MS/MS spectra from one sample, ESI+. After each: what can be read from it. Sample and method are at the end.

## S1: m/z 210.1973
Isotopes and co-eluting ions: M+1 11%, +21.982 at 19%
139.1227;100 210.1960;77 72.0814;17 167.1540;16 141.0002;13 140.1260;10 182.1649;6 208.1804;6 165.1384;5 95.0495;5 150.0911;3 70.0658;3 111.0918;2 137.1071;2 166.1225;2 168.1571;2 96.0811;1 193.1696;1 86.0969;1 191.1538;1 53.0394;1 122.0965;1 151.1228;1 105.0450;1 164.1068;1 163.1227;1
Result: The ion is C12H24N3+. Retention 1.0 min. Energy setting: 30.
Peak assignments: 72.0814: C4H10N+; 139.1227: C8H15N2+; 165.1384: C10H17N2+; 167.1540: C10H19N2+; 182.1649: C10H20N3+; 210.1960: C12H24N3+ (precursor)

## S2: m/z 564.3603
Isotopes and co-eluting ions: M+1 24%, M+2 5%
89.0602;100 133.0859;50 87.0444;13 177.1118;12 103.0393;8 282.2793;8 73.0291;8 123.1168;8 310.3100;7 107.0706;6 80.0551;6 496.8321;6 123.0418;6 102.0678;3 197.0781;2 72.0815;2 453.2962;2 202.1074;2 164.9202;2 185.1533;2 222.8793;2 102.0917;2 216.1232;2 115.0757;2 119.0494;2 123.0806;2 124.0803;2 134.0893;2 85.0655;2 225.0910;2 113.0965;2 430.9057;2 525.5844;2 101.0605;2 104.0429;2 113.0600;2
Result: C24H50O13, seen as [M+NH4]+; assigned to dodecaethylene glycol, OCCOCCOCCOCCOCCOCCOCCOCCOCCOCCOCCOCCO. Retention 1.1 min. Energy setting: 30.
Candidates for C24H50O13 [M+NH4]+, with the chance of each: dodecaethylene glycol, OCCOCCOCCOCCOCCOCCOCCOCCOCCOCCOCCOCCO: 0.91; other: 0.09
Peak assignments: 73.0291: C3H5O2+; 87.0444: C4H7O2+; 89.0602: C4H9O2+ from *CCOCCO; 103.0393: C4H7O3+; 107.0706: C4H11O3+ from *OCCOCCO; 133.0859: C6H13O3+ from *CCOCCOCCO; 177.1118: C8H17O4+ from *CCOCCOCCOCCO; 282.2793: C18H36NO+; 310.3100: C20H40NO+

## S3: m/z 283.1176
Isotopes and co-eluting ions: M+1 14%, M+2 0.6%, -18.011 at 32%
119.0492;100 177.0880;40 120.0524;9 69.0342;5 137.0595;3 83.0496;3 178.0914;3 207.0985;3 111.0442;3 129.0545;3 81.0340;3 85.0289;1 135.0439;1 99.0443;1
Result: The ion is C14H19O6+. Another ion of the same compound would help confirm this. Retention 1.1 min. Energy setting: 30.
Peak assignments: 69.0342: C4H5O+; 119.0492: C8H7O+

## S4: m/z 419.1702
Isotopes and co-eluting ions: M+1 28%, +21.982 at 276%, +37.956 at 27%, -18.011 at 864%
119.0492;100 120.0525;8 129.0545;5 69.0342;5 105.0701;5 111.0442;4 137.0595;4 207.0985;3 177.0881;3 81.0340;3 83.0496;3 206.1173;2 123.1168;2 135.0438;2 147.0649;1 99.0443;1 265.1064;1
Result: The ion is C22H27O8+. Class: Benzene and substituted derivatives. Retention 1.1 min. Energy setting: 30.
Candidates for C22H26O8 [M+H]+, with the chance of each: Cc1ccc(C(=O)OCC(O)C(O)C(O)C(O)COC(=O)c2ccc(C)cc2)cc1 (in silico): 0.14; other: 0.86
Peak assignments: 69.0342: C4H5O+; 105.0701: C8H9+; 111.0442: C6H7O2+; 119.0492: C8H7O+; 129.0545: C6H9O3+

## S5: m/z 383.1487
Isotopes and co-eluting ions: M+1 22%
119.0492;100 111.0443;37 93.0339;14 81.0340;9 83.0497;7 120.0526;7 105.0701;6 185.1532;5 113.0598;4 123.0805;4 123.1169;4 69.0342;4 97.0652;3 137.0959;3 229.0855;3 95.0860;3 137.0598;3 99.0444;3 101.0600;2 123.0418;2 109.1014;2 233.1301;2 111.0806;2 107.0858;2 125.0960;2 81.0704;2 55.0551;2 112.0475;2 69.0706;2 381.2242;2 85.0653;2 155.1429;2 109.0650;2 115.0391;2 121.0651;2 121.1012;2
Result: The ion is C22H23O6+. Retention 1.1 min. Energy setting: 30.
Peak assignments: 81.0340: C5H5O+; 83.0497: C5H7O+; 93.0339: C6H5O+; 105.0701: C8H9+; 111.0443: C6H7O2+; 113.0598: C6H9O2+; 119.0492: C8H7O+

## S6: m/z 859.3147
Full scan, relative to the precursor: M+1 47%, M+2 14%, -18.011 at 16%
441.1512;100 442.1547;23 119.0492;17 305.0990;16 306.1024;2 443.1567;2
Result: The ion is C44H52NaO16+. Another ion of the same compound would help confirm this. Retention 1.1 min. Energy setting: 30.
Peak assignments: 119.0492: C8H7O+; 305.0990: C14H18NaO6+; 441.1512: C22H26NaO8+

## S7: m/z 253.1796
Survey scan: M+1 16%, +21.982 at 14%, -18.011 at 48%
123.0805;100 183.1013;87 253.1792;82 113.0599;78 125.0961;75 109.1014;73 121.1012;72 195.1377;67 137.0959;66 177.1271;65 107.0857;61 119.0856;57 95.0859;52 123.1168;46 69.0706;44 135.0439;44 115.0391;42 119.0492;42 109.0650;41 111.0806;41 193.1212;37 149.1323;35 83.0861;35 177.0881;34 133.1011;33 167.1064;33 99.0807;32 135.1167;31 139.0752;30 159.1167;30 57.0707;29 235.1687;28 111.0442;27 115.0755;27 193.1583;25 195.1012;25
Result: Ion C15H25O3+, likely [M+H]+ of C15H24O3; structure open. Retention 1.2 min. Energy setting: 30.
Peak assignments: 57.0707: C4H9+; 69.0706: C5H9+; 83.0861: C6H11+; 95.0859: C7H11+; 99.0807: C6H11O+; 107.0857: C8H11+; 109.0650: C7H9O+; 109.1014: C8H13+; 111.0442: C6H7O2+; 111.0806: C7H11O+; 113.0599: C6H9O2+; 115.0391: C5H7O3+; 115.0755: C6H11O2+; 119.0492: C8H7O+; 119.0856: C9H11+; 121.1012: C9H13+; 123.0805: C8H11O+; 125.0961: C8H13O+; 133.1011: C10H13+; 135.0439: C8H7O2+; 135.1167: C10H15+; 137.0959: C9H13O+; 139.0752: C8H11O2+; 149.1323: C11H17+; 159.1167: C12H15+; 167.1064: C10H15O2+; 177.1271: C12H17O+; 183.1013: C10H15O3+; 193.1583: C13H21O+; 195.1012: C11H15O3+; 195.1377: C12H19O2+; 235.1687: C15H23O2+; 253.1792: C15H25O3+ (precursor)

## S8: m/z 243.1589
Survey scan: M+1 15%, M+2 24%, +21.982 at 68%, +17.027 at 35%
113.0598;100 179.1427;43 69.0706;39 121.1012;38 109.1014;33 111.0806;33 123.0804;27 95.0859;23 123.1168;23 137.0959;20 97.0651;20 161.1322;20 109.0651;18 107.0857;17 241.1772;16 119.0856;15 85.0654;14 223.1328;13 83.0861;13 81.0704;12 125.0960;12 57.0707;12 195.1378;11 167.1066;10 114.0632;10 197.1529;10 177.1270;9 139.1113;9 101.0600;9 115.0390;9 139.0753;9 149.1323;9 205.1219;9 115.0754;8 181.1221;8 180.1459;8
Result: Ion C13H23O4+, likely [M+H]+ of C13H22O4; structure open. Retention 1.2 min. Energy setting: 30.
Peak assignments: 57.0707: C4H9+; 69.0706: C5H9+; 81.0704: C6H9+; 83.0861: C6H11+; 85.0654: C5H9O+; 95.0859: C7H11+; 97.0651: C6H9O+; 101.0600: C5H9O2+; 107.0857: C8H11+; 109.0651: C7H9O+; 109.1014: C8H13+; 111.0806: C7H11O+; 113.0598: C6H9O2+; 115.0390: C5H7O3+; 115.0754: C6H11O2+; 119.0856: C9H11+; 121.1012: C9H13+; 123.0804: C8H11O+; 125.0960: C8H13O+; 137.0959: C9H13O+; 139.0753: C8H11O2+; 139.1113: C9H15O+; 149.1323: C11H17+; 161.1322: C12H17+; 167.1066: C10H15O2+; 177.1270: C12H17O+; 179.1427: C12H19O+; 181.1221: C11H17O2+; 195.1378: C12H19O2+

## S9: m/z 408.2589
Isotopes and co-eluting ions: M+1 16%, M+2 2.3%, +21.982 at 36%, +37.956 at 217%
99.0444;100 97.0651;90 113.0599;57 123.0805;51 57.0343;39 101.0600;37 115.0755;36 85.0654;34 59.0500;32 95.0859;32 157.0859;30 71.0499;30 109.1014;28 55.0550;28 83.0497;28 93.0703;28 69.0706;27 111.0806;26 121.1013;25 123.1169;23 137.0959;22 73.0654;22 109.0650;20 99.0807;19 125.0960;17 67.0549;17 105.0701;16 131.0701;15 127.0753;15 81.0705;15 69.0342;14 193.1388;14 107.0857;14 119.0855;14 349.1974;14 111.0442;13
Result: Ion C19H38NO8+, likely [M+NH4]+ of C19H34O8; structure open. Retention 1.2 min. Energy setting: 30.
Peak assignments: 55.0550: C4H7+; 57.0343: C3H5O+; 59.0500: C3H7O+; 67.0549: C5H7+; 69.0342: C4H5O+; 69.0706: C5H9+; 71.0499: C4H7O+; 73.0654: C4H9O+; 81.0705: C6H9+; 83.0497: C5H7O+; 85.0654: C5H9O+; 93.0703: C7H9+; 95.0859: C7H11+; 97.0651: C6H9O+; 99.0444: C5H7O2+; 99.0807: C6H11O+; 101.0600: C5H9O2+; 105.0701: C8H9+; 107.0857: C8H11+; 109.0650: C7H9O+; 109.1014: C8H13+; 111.0442: C6H7O2+; 111.0806: C7H11O+; 113.0599: C6H9O2+; 115.0755: C6H11O2+; 119.0855: C9H11+; 121.1013: C9H13+; 123.0805: C8H11O+; 125.0960: C8H13O+; 127.0753: C7H11O2+; 131.0701: C6H11O3+; 137.0959: C9H13O+; 157.0859: C8H13O3+

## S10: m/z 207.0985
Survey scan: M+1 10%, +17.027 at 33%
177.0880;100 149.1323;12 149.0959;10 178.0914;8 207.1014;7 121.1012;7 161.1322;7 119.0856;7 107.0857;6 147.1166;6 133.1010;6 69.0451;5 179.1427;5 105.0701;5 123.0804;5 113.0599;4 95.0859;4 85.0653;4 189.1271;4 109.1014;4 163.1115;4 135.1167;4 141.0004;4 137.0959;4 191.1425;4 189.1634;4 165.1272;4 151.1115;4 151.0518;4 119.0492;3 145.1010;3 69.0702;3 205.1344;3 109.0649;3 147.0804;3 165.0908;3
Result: The ion is C8H11N6O+. Possibly formed in the source. Retention 1.2 min. Energy setting: 30.
Peak assignments: 69.0451: C3H5N2+; 177.0880: C7H9N6+; 207.1014: C8H11N6O+ (precursor)

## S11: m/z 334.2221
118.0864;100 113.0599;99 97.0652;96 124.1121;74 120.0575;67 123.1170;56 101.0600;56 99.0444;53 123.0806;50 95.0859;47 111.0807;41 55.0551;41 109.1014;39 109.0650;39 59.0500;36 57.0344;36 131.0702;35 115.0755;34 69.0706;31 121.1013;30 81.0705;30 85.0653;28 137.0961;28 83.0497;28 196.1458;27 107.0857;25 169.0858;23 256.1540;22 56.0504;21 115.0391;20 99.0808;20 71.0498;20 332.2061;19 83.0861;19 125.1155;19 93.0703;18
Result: The ion is C16H32NO6+. Retention 1.2 min. Energy setting: 30.
Peak assignments: 55.0551: C4H7+; 57.0344: C3H5O+; 59.0500: C3H7O+; 69.0706: C5H9+; 71.0498: C4H7O+; 81.0705: C6H9+; 83.0497: C5H7O+; 83.0861: C6H11+; 85.0653: C5H9O+; 93.0703: C7H9+; 95.0859: C7H11+; 97.0652: C6H9O+; 99.0444: C5H7O2+; 99.0808: C6H11O+; 101.0600: C5H9O2+; 107.0857: C8H11+; 109.0650: C7H9O+; 109.1014: C8H13+; 111.0807: C7H11O+; 113.0599: C6H9O2+; 115.0391: C5H7O3+; 115.0755: C6H11O2+; 120.0575: C8H8O+•; 121.1013: C9H13+; 123.0806: C8H11O+; 131.0702: C6H11O3+; 137.0961: C9H13O+; 169.0858: C9H13O3+; 256.1540: C13H22NO4+

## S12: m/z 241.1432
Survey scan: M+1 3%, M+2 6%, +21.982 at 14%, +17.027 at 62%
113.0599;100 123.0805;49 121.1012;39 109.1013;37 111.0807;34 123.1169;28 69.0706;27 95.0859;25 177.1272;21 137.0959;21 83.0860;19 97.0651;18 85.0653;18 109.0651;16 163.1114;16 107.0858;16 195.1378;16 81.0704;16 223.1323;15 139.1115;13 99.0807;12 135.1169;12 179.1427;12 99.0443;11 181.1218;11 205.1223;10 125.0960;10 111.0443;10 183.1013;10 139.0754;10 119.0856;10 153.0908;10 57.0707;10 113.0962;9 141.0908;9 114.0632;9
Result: Ion C13H21O4+, likely [M+H]+ of C13H20O4; structure open. Retention 1.2 min. Energy setting: 30.
Peak assignments: 57.0707: C4H9+; 69.0706: C5H9+; 81.0704: C6H9+; 83.0860: C6H11+; 85.0653: C5H9O+; 95.0859: C7H11+; 97.0651: C6H9O+; 99.0443: C5H7O2+; 99.0807: C6H11O+; 107.0858: C8H11+; 109.0651: C7H9O+; 109.1013: C8H13+; 111.0443: C6H7O2+; 111.0807: C7H11O+; 113.0599: C6H9O2+; 113.0962: C7H13O+; 119.0856: C9H11+; 121.1012: C9H13+; 123.0805: C8H11O+; 125.0960: C8H13O+; 135.1169: C10H15+; 137.0959: C9H13O+; 139.0754: C8H11O2+; 139.1115: C9H15O+; 141.0908: C8H13O2+; 153.0908: C9H13O2+; 163.1114: C11H15O+; 177.1272: C12H17O+; 179.1427: C12H19O+; 181.1218: C11H17O2+; 183.1013: C10H15O3+; 195.1378: C12H19O2+; 205.1223: C13H17O2+; 223.1323: C13H19O3+

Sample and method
Species: Cricetulus griseus
MS platform: Thermo Q Exactive Orbitrap
Sample: material: Golgi membrane from CHO cells; extract: acidified chloroform/methanol (1:2); Golgi membrane sample; chromatography: Reversed phase; ACQUITY BEH C8 column (2.1 × 100 mm, 1.7 µm)
Study: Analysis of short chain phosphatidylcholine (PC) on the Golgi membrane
